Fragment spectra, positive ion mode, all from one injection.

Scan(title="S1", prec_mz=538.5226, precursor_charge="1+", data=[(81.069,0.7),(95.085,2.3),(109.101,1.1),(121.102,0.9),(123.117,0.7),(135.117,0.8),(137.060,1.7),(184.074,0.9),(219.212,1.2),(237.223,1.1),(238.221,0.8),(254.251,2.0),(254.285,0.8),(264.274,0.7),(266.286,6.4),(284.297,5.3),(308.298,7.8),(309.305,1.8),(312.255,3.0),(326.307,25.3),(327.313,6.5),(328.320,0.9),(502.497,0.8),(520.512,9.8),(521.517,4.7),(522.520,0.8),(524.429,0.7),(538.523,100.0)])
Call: The ion is C34H68NO3+. (p = 1.00). RT 8.8 min.
Peak assignments: 538.523 precursor; 520.512 C34H66NO2+ (H2O lost); 326.307 C20H40NO2+; 312.255 C18H34NO3+; 308.298 C20H38NO+; 284.297 C18H38NO+; 266.286 C18H36N+; 237.223 C16H29O+; 219.212 C16H27+; 137.060 C8H9O2+; 109.101 C8H13+; 95.085 C7H11+

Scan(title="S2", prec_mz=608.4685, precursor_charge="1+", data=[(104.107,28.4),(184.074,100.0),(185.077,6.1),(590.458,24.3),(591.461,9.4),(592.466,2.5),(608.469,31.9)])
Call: lysophosphatidylcholine; LPC 24:0; C32H66NO7P; [M+H]+. The spectrum gives chain length, not branching or attachment site. RT 8.8 min.
Peak assignments: 608.469 precursor; 590.458 C32H65NO6P+ (H2O lost); 184.074 C5H15NO4P+; 104.107 C5H14NO+

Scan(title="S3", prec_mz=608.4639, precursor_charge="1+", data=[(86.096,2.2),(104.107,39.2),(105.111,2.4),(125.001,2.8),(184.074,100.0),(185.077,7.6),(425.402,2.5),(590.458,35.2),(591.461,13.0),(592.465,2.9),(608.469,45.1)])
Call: LPC 24:0, C32H66NO7P, [M+H]+ (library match). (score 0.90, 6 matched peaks). RT 8.8 min.
Peak assignments: 608.469 precursor; 590.458 C32H65NO6P+ (H2O lost); 425.402 C27H53O3+; 184.074 C5H15NO4P+; 125.001 C2H6O4P+; 104.107 C5H14NO+

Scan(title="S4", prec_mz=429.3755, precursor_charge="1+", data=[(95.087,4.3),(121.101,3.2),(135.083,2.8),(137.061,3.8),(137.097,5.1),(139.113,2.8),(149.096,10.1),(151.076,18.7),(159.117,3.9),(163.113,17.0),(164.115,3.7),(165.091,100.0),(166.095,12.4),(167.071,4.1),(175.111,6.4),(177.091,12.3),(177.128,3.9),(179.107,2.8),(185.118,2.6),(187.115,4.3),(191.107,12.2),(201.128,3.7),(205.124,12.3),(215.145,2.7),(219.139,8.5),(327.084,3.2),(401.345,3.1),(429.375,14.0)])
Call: The ion is C29H49O2+. Class: Prenol lipids. (p = 0.92). RT 8.9 min.
Peak assignments: 429.375 precursor; 219.139 C14H19O2+; 205.124 C13H17O2+; 191.107 C12H15O2+; 177.091 C11H13O2+; 175.111 C12H15O+; 165.091 C10H13O2+; 163.113 C11H15O+; 151.076 C9H11O2+; 149.096 C10H13O+; 137.097 C9H13O+
Ranked candidates: Cc1c(C)c2c(c(C)c1O)C=CC(C)(CCCC(C)CCCC(C)CCCC(C)C)O2 as [M+H]+, p=0.19; Tocopherylquinone, CC1=C(C)C(=O)C(CCC(C)(O)CCCC(C)CCCC(C)CCCC(C)C)=C(C)C1=O as [M+H-H2O]+, p=0.06; none of these, p=0.75

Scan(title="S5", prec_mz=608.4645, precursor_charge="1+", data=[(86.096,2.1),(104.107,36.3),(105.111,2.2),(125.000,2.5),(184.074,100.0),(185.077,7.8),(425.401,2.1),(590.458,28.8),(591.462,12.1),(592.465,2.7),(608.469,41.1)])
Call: LPC 24:0, C32H66NO7P, [M+H]+ (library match). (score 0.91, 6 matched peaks). RT 8.9 min.
Peak assignments: 608.469 precursor; 590.458 C32H65NO6P+ (H2O lost); 425.401 C27H53O3+; 184.074 C5H15NO4P+; 125.000 C2H6O4P+; 104.107 C5H14NO+

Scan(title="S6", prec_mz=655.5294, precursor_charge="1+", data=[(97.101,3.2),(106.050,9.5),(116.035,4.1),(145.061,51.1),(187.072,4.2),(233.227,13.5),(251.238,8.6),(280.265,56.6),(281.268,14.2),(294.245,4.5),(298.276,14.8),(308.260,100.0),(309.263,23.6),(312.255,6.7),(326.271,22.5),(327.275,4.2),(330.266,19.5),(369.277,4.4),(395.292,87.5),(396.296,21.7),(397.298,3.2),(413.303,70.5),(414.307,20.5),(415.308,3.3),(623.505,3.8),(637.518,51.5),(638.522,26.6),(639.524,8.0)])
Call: Ion C37H71N2O7+, likely [M+H]+ of C37H70N2O7; structure open. (p = 0.97). RT 8.9 min.
Peak assignments: 638.522 C37H70N2O6+•; 637.518 C37H69N2O6+ (H2O lost); 413.303 C22H41N2O5+; 395.292 C22H39N2O4+; 369.277 C20H37N2O4+; 330.266 C18H36NO4+; 326.271 C19H36NO3+; 312.255 C18H34NO3+; 308.260 C19H34NO2+; 298.276 C18H36NO2+; 294.245 C18H32NO2+; 280.265 C18H34NO+; 251.238 C17H31O+; 233.227 C17H29+; 187.072 C7H11N2O4+; 145.061 C5H9N2O3+; 116.035 C4H6NO3+; 106.050 C3H8NO3+
Ranked candidates for C37H70N2O7 [M+H]+: CC(C)CCCCCCCCCCCC(=O)OC(CCCCCCCCCCCC(C)C)CC(=O)NCC(=O)NC(CO)C(=O)O, p=0.49; NAGlySer 15:0/17:0, CCCCCCCCCCCCCCC(=O)OC(CCCCCCCC)CCCCCCCC(=O)NCC(=O)NC(CO)C(=O)O, p=0.05; none of these, p=0.46

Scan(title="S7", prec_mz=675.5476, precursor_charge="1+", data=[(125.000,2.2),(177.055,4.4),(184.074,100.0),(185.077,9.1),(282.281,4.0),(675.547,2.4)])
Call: Fragments are those of a sphingomyelin. Mass fits SM 32:1;O2, C37H75N2O6P, as [M+H]+. RT 8.9 min.
Peak assignments: 675.547 precursor; 282.281 C18H36NO+; 184.074 C5H15NO4P+; 177.055 C10H9O3+

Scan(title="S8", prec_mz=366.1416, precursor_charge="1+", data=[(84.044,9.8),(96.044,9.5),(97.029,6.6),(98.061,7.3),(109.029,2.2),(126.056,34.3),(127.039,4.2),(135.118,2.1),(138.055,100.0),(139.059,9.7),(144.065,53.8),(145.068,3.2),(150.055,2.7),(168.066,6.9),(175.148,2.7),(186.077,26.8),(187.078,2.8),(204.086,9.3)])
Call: [M+H-H2O]+, C14H25NO11, C1(NC(C)=O)C(O)OC(CO)C(O)C1OC1OC(CO)C(O)C(O)C1O, Glycan Lacto-N-biose [level 2] A positional isomer or stereoisomer could give the same spectrum. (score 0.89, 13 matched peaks). RT 8.9 min.
Peak assignments: 204.086 C8H14NO5+; 186.077 C8H12NO4+; 168.066 C8H10NO3+; 144.065 C6H10NO3+; 138.055 C7H8NO2+; 127.039 C6H7O3+; 126.056 C6H8NO2+; 109.029 C6H5O2+; 98.061 C5H8NO+; 97.029 C5H5O2+; 96.044 C5H6NO+; 84.044 C4H6NO+

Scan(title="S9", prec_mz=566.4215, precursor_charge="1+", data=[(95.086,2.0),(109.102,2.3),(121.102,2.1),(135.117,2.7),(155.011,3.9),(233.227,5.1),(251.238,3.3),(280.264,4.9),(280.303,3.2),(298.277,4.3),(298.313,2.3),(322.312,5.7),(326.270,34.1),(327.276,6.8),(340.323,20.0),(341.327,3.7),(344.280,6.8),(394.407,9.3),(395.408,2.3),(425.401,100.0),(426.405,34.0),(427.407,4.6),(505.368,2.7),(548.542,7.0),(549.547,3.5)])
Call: Fragments are those of a lysophosphatidylethanolamine. Mass fits LPE 24:0, C29H60NO7P, as [M+H]+. RT 8.9 min.
Peak assignments: 425.401 C27H53O3+; 394.407 C26H52NO+; 344.280 C19H38NO4+; 340.323 C21H42NO2+; 326.270 C19H36NO3+; 322.312 C21H40NO+; 298.277 C18H36NO2+; 280.264 C18H34NO+; 233.227 C17H29+

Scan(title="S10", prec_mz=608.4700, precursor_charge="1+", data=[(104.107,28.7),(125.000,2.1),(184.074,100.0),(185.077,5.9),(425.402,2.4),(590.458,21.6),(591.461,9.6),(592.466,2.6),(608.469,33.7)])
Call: Lipid: LPC 24:0 (C32H66NO7P, [M+H]+). RT 8.9 min.
Peak assignments: 608.469 precursor; 590.458 C32H65NO6P+ (H2O lost); 184.074 C5H15NO4P+; 104.107 C5H14NO+

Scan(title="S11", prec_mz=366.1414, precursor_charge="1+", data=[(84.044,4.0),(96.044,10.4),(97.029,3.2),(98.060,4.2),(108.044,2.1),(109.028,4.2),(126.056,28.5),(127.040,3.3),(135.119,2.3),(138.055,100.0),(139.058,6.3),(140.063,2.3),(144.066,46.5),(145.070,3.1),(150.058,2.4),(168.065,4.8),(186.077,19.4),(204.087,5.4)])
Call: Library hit: Glycan Lacto-N-biose; C14H25NO11; [M+H-H2O]+; OC1C(OC2C(O)C(CO)OC(O)C2NC(C)=O)OC(CO)C(O)C1O. A positional isomer or stereoisomer could give the same spectrum. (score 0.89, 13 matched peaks). RT 8.9 min.
Peak assignments: 204.087 C8H14NO5+; 186.077 C8H12NO4+; 144.066 C6H10NO3+; 138.055 C7H8NO2+; 127.040 C6H7O3+; 126.056 C6H8NO2+; 109.028 C6H5O2+; 98.060 C5H8NO+; 97.029 C5H5O2+; 96.044 C5H6NO+; 84.044 C4H6NO+

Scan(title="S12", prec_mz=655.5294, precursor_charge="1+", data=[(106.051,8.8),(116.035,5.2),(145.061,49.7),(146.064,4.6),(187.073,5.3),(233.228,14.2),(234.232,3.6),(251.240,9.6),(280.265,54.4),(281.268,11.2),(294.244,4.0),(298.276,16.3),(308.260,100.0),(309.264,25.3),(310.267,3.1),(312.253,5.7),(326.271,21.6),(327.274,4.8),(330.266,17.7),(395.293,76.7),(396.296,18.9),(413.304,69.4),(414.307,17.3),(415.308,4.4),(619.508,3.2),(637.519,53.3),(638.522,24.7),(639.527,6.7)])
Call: Ion C37H71N2O7+, likely [M+H]+ of C37H70N2O7; structure open. (p = 0.97). RT 8.9 min.
Peak assignments: 637.519 C37H69N2O6+ (H2O lost); 413.304 C22H41N2O5+; 395.293 C22H39N2O4+; 330.266 C18H36NO4+; 326.271 C19H36NO3+; 312.253 C18H34NO3+; 308.260 C19H34NO2+; 298.276 C18H36NO2+; 280.265 C18H34NO+; 233.228 C17H29+; 187.073 C7H11N2O4+; 145.061 C5H9N2O3+; 116.035 C4H6NO3+; 106.051 C3H8NO3+
Ranked candidates for C37H70N2O7 [M+H]+: CC(C)CCCCCCCCCCCC(=O)OC(CCCCCCCCCCCC(C)C)CC(=O)NCC(=O)NC(CO)C(=O)O, p=0.49; NAGlySer 15:0/17:0, CCCCCCCCCCCCCCC(=O)OC(CCCCCCCC)CCCCCCCC(=O)NCC(=O)NC(CO)C(=O)O, p=0.05; none of these, p=0.46

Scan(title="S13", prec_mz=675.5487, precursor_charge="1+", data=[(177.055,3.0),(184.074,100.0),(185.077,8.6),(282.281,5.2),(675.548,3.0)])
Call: [M+H]+ of SM 32:1;O2, C37H75N2O6P (rule-based lipid annotation). RT 9.0 min.
Peak assignments: 675.548 precursor; 282.281 C18H36NO+; 184.074 C5H15NO4P+

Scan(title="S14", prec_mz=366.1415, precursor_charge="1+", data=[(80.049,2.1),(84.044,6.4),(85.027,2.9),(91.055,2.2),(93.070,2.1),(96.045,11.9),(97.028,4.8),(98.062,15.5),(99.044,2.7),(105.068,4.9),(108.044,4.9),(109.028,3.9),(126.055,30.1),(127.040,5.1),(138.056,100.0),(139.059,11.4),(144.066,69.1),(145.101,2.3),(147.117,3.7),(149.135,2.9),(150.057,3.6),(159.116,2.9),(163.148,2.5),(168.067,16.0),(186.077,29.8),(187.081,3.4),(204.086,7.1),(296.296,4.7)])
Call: Glycan Lacto-N-biose, CC(=O)NC1C(O)OC(CO)C(O)C1OC1OC(CO)C(O)C(O)C1O or a close isomer (C14H25NO11, [M+H-H2O]+). Class: Organooxygen compounds. (p = 0.95). RT 9.0 min.
Peak assignments: 204.086 C8H14NO5+; 186.077 C8H12NO4+; 168.067 C8H10NO3+; 144.066 C6H10NO3+; 138.056 C7H8NO2+; 127.040 C6H7O3+; 126.055 C6H8NO2+; 108.044 C6H6NO+; 96.045 C5H6NO+; 84.044 C4H6NO+
Ranked candidates for C14H25NO11 [M+H-H2O]+: Glycan Lacto-N-biose, CC(=O)NC1C(O)OC(CO)C(O)C1OC1OC(CO)C(O)C(O)C1O, p=0.20; Gal.beta.1-4GlcNAc, CC(=O)NC1C(O)OC(CO)C(OC2OC(CO)C(O)C(O)C2O)C1O, p=0.07; GlcNAcbeta1-3Galbeta, CC(=O)NC1C(OC2C(O)C(O)OC(CO)C2O)OC(CO)C(O)C1O, p=0.05; beta-Galp-(1->6)-GlcNAcp, CC(=O)NC1C(O)OC(COC2OC(CO)C(O)C(O)C2O)C(O)C1O, p=0.04; beta-GalNAc-(1->4)-Gal, CC(=O)NC1C(OC2C(CO)OC(O)C(O)C2O)OC(CO)C(O)C1O, p=0.04; none of these, p=0.60

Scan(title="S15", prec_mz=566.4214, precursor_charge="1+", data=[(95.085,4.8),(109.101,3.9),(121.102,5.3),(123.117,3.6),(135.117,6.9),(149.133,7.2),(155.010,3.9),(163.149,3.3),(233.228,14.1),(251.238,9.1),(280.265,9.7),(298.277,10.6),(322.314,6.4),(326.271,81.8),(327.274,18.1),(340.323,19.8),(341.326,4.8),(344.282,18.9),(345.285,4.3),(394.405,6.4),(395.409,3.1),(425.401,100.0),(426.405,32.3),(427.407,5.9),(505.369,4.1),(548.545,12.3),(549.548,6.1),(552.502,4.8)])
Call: Level 3: LPE 24:0 | C29H60NO7P | [M+H]+. RT 9.0 min.
Peak assignments: 505.369 C27H54O6P+ (C2H7NO lost); 425.401 C27H53O3+; 394.405 C26H52NO+; 344.282 C19H38NO4+; 340.323 C21H42NO2+; 326.271 C19H36NO3+; 298.277 C18H36NO2+; 280.265 C18H34NO+; 251.238 C17H31O+; 233.228 C17H29+; 149.133 C11H17+; 135.117 C10H15+; 121.102 C9H13+; 95.085 C7H11+

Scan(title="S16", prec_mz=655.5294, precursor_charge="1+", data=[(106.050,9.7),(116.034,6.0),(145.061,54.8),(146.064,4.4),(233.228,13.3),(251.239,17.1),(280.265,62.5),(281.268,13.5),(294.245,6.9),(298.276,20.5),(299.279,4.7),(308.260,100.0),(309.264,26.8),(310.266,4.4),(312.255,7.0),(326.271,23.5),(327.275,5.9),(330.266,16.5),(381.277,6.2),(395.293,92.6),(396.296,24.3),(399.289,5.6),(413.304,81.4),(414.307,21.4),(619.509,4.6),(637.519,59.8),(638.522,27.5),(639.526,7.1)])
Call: Ion C37H71N2O7+, likely [M+H]+ of C37H70N2O7; structure open. (p = 0.97). RT 9.0 min.
Peak assignments: 637.519 C37H69N2O6+ (H2O lost); 619.509 C37H67N2O5+ (2 H2O lost); 413.304 C22H41N2O5+; 399.289 C21H39N2O5+; 395.293 C22H39N2O4+; 381.277 C21H37N2O4+; 330.266 C18H36NO4+; 326.271 C19H36NO3+; 312.255 C18H34NO3+; 308.260 C19H34NO2+; 298.276 C18H36NO2+; 294.245 C18H32NO2+; 280.265 C18H34NO+; 251.239 C17H31O+; 233.228 C17H29+; 145.061 C5H9N2O3+; 116.034 C4H6NO3+; 106.050 C3H8NO3+
Ranked candidates for C37H70N2O7 [M+H]+: CC(C)CCCCCCCCCCCC(=O)OC(CCCCCCCCCCCC(C)C)CC(=O)NCC(=O)NC(CO)C(=O)O, p=0.49; NAGlySer 15:0/17:0, CCCCCCCCCCCCCCC(=O)OC(CCCCCCCC)CCCCCCCC(=O)NCC(=O)NC(CO)C(=O)O, p=0.05; none of these, p=0.46

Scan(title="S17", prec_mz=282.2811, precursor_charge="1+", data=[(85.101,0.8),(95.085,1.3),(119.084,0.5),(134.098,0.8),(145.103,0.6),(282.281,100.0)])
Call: The ion is C18H36NO+. (p = 0.95). RT 9.0 min.
Peak assignments: 282.281 precursor; 95.085 C7H11+; 85.101 C6H13+

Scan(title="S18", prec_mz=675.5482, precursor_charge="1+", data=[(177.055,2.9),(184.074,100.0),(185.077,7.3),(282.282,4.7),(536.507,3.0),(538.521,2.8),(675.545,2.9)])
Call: Level 3: SM 32:1;O2 | C37H75N2O6P | [M+H]+. RT 9.0 min.
Peak assignments: 675.545 precursor; 282.282 C18H36NO+; 184.074 C5H15NO4P+

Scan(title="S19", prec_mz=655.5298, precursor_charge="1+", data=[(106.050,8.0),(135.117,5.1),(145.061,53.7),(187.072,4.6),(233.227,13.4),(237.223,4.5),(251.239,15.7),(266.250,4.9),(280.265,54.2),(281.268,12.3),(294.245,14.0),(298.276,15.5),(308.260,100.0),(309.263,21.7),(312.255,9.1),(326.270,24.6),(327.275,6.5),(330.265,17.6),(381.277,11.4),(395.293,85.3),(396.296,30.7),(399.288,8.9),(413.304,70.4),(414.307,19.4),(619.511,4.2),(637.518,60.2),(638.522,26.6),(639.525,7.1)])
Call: Ion C37H71N2O7+, likely [M+H]+ of C37H70N2O7; structure open. (p = 0.96). RT 9.0 min.
Peak assignments: 637.518 C37H69N2O6+ (H2O lost); 413.304 C22H41N2O5+; 399.288 C21H39N2O5+; 395.293 C22H39N2O4+; 381.277 C21H37N2O4+; 330.265 C18H36NO4+; 326.270 C19H36NO3+; 312.255 C18H34NO3+; 308.260 C19H34NO2+; 298.276 C18H36NO2+; 294.245 C18H32NO2+; 280.265 C18H34NO+; 266.250 C17H32NO+; 251.239 C17H31O+; 237.223 C16H29O+; 233.227 C17H29+; 187.072 C7H11N2O4+; 145.061 C5H9N2O3+; 135.117 C10H15+; 106.050 C3H8NO3+
Ranked candidates for C37H70N2O7 [M+H]+: CC(C)CCCCCCCCCCCC(=O)OC(CCCCCCCCCCCC(C)C)CC(=O)NCC(=O)NC(CO)C(=O)O, p=0.49; NAGlySer 15:0/17:0, CCCCCCCCCCCCCCC(=O)OC(CCCCCCCC)CCCCCCCC(=O)NCC(=O)NC(CO)C(=O)O, p=0.05; none of these, p=0.46

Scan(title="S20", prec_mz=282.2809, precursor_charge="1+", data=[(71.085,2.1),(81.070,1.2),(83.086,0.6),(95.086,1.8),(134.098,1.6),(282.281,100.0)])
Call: The ion is C18H36NO+. (p = 1.00). RT 9.0 min.
Peak assignments: 282.281 precursor; 95.086 C7H11+; 83.086 C6H11+; 81.070 C6H9+; 71.085 C5H11+

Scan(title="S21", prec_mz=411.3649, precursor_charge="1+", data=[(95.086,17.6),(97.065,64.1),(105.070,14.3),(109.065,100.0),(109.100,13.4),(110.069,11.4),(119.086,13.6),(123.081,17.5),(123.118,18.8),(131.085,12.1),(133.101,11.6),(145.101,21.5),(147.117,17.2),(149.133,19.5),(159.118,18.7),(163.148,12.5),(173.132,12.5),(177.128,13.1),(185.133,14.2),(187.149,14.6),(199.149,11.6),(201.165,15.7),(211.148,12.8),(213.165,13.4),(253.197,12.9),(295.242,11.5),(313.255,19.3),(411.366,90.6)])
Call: Ion C29H47O+, likely [M+H]+ of C29H46O; structure open. Class: Steroids and steroid derivatives. (p = 0.93). RT 9.0 min.
Peak assignments: 411.366 precursor; 313.255 C22H33O+ (C7H14 lost); 295.242 C22H31+; 253.197 C19H25+; 213.165 C16H21+; 211.148 C16H19+; 201.165 C15H21+; 199.149 C15H19+; 187.149 C14H19+; 185.133 C14H17+; 177.128 C12H17O+; 173.132 C13H17+; 163.148 C12H19+; 159.118 C12H15+; 149.133 C11H17+; 147.117 C11H15+; 145.101 C11H13+; 133.101 C10H13+; 131.085 C10H11+; 123.118 C9H15+; 123.081 C8H11O+; 119.086 C9H11+; 109.065 C7H9O+; 105.070 C8H9+; 97.065 C6H9O+; 95.086 C7H11+
Ranked candidates for C29H46O [M+H]+: Stigmasta-4,22-dien-3-one, CCC(C=CC(C)C1CCC2C3CCC4=CC(=O)CCC4(C)C3CCC12C)C(C)C, p=0.21; C=C(CCC(C)C1CCC2C3CCC4=CC(=O)CCC4(C)C3CCC12C)C(C)CC, p=0.03; none of these, p=0.76

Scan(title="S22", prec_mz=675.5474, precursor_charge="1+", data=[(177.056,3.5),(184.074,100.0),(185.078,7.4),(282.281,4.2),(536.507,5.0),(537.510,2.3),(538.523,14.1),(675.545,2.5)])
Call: Fragments are those of a sphingomyelin. Mass fits SM 32:1;O2, C37H75N2O6P, as [M+H]+. RT 9.0 min.
Peak assignments: 675.545 precursor; 538.523 C34H68NO3+; 536.507 C34H66NO3+; 282.281 C18H36NO+; 184.074 C5H15NO4P+
